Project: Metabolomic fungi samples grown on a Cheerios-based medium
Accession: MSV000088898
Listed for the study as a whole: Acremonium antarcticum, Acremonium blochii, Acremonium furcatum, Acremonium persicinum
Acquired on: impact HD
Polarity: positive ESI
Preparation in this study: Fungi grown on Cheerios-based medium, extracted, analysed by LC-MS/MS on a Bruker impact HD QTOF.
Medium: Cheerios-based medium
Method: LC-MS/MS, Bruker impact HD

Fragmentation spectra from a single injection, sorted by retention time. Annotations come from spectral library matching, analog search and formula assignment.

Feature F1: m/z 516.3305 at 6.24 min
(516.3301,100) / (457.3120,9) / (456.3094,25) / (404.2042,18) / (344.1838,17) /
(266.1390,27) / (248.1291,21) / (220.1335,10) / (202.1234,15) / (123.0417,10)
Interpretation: Ion C28H47NNaO6+, likely [M+Na]+ of C28H47NO6; structure open. Estimated probability 0.91.
Fragment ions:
- 516.3301: C28H47NNaO6+ precursor
- 456.3094: C26H43NNaO4+
- 404.2042: C20H31NNaO6+
- 344.1838: C18H27NNaO4+
- 248.1291: C14H18NO3+
- 202.1234: C13H16NO+

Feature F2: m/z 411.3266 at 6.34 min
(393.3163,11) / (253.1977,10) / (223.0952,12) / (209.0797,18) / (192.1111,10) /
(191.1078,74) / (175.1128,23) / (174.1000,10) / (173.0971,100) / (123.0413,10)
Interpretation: Ion formula C28H43O2+; adduct and structure open. Estimated probability 0.99.
Fragment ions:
- 393.3163: C28H41O+
- 253.1977: C19H25+
- 191.1078: C12H15O2+
- 175.1128: C12H15O+
- 173.0971: C12H13O+

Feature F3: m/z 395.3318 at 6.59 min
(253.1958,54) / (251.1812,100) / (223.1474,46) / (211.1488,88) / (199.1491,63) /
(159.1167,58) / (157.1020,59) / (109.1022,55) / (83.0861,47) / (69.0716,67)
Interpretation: Ion formula C28H43O+; adduct and structure open. Estimated probability 1.00.
Possible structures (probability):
- Cerevisterol, CC(C)C(C)C=CC(C)C1CCC2C3=CC(O)C4(O)CC(O)CCC4(C)C3CCC21C as [M+H-2H2O]+, p=0.15
- ergosta-5,7,22,24(28)-tetraen-3beta-ol, C=C(C=CC(C)C1CCC2C3=CC=C4CC(O)CCC4(C)C3CCC21C)C(C)C as [M+H]+, p=0.14
- 2beta,3beta,12alpha-trihydroxyergosta-7,22-diene, CC(C)C(C)C=CC(C)C1CCC2C3=CCC4CC(O)C(O)CC4(C)C3CC(O)C21C as [M+H-2H2O]+, p=0.06
- something else, p=0.65
Fragment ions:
- 253.1958: C19H25+
- 251.1812: C19H23+
- 211.1488: C16H19+
- 199.1491: C15H19+
- 159.1167: C12H15+
- 157.1020: C12H13+
- 109.1022: C8H13+
- 83.0861: C6H11+

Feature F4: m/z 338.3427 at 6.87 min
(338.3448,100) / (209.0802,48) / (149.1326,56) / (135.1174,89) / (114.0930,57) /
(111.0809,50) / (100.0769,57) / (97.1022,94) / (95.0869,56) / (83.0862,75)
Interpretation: Ion formula C22H44NO+; adduct and structure open. Likely class: Fatty Acyls. Estimated probability 1.00.
Fragment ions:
- 338.3448: C22H44NO+ precursor
- 149.1326: C11H17+
- 135.1174: C10H15+
- 114.0930: C6H12NO+
- 111.0809: C7H11O+
- 100.0769: C5H10NO+
- 97.1022: C7H13+
- 95.0869: C7H11+
- 83.0862: C6H11+

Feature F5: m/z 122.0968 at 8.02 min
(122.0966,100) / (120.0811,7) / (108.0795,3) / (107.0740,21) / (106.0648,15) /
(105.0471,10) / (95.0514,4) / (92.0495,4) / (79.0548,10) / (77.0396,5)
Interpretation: Ion formula C8H12N+; adduct and structure open. Estimated probability 1.00.
Fragment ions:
- 122.0966: C8H12N+ precursor
- 107.0740: C7H9N+•
- 106.0648: C7H8N+
- 92.0495: C6H6N+
- 79.0548: C6H7+
- 77.0396: C6H5+

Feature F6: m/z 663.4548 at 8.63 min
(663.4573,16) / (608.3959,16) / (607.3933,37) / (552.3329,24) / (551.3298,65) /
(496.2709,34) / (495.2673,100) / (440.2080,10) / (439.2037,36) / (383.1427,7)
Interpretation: Tris(2,4-di-tert-butylphenyl)phosphate, C42H63O4P, [M+H]+, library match (level 2). SMILES CC(C)(C)c1ccc(OP(=O)(Oc2ccc(C(C)(C)C)cc2C(C)(C)C)Oc2ccc(C(C)(C)C)cc2C(C)(C)C)c(C(C)(C)C)c1.
Fragment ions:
- 663.4573: C42H64O4P+ precursor
- 607.3933: C38H56O4P+
- 551.3298: C34H48O4P+
- 495.2673: C30H40O4P+
- 439.2037: C26H32O4P+
- 383.1427: C22H24O4P+

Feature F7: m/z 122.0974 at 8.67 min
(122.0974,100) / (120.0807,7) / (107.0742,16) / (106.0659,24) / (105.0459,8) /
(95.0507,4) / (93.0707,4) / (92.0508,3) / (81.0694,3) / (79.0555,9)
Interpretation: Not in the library, but it fragments like 3,5-Dimethylpyridine (Cc1cncc(C)c1) offset by +14.0157 = +CH2. So [M+H]+ of C8H11N. Suggests one more CH2 (methylated form or homolog). Treat the relationship as a lead only.
Fragment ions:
- 122.0974: C8H12N+ precursor
- 107.0742: C7H9N+•
- 106.0659: C7H8N+
- 93.0707: C7H9+
- 92.0508: C6H6N+
- 81.0694: C6H9+
- 79.0555: C6H7+
